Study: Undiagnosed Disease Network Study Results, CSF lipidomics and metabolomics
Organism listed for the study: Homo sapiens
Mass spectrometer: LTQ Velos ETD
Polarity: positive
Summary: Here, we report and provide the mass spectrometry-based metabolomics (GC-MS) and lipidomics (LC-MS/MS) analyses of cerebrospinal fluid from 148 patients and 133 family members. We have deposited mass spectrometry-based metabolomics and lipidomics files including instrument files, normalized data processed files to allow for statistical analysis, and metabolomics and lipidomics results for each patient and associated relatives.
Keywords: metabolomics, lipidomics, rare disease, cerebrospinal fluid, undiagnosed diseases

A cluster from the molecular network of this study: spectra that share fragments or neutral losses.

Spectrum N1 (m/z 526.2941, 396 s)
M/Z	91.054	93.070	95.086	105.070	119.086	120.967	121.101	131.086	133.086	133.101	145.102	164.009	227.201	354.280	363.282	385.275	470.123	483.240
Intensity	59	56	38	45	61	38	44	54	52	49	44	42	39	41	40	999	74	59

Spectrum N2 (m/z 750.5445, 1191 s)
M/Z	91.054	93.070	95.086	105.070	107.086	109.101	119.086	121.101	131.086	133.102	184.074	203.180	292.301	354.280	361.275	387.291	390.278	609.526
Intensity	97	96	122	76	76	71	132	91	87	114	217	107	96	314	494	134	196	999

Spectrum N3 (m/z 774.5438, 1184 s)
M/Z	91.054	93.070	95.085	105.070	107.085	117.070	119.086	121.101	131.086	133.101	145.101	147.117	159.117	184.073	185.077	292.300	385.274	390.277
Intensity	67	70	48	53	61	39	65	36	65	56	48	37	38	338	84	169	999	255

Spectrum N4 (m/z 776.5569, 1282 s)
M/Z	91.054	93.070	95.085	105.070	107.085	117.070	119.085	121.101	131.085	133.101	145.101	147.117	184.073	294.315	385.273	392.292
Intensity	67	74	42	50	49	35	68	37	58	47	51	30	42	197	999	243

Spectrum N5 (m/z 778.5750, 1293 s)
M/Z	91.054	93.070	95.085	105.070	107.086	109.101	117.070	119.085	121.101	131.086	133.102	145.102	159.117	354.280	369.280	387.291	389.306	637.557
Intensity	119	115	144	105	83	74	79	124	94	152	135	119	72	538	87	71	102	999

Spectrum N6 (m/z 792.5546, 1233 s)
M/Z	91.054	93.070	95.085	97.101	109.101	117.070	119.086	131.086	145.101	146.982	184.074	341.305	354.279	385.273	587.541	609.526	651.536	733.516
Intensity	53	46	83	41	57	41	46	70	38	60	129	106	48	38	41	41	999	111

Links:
N4 vs N1: delta m/z 250.263, +C18H34
N6 vs N1: delta m/z 266.260, +C18H34O
N5 vs N1: delta m/z 252.281, +C18H36
N4 vs N3: delta m/z 2.013, +H2
N5 vs N2: delta m/z 28.031, +C2H4

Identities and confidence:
N1: Fragments are those of a lysophosphatidylethanolamine. Mass fits LPE 22:6, C27H44NO7P, as [M+H]+.
N4: Main product ions: 294.315 C20H40N+, 119.085 C9H11+, 93.070 C7H9+. Composition C45H79NO7P+; not identified further.
N6: Composition C45H79NO8P+; not identified further. Class: Glycerophospholipids.
N5: C45H81NO7P+; most likely C45H80NO7P as [M+H]+. No structure assigned.
N3: Composition C45H77NO7P+; not identified further.
N2: Composition C43H77NO7P+; not identified further.
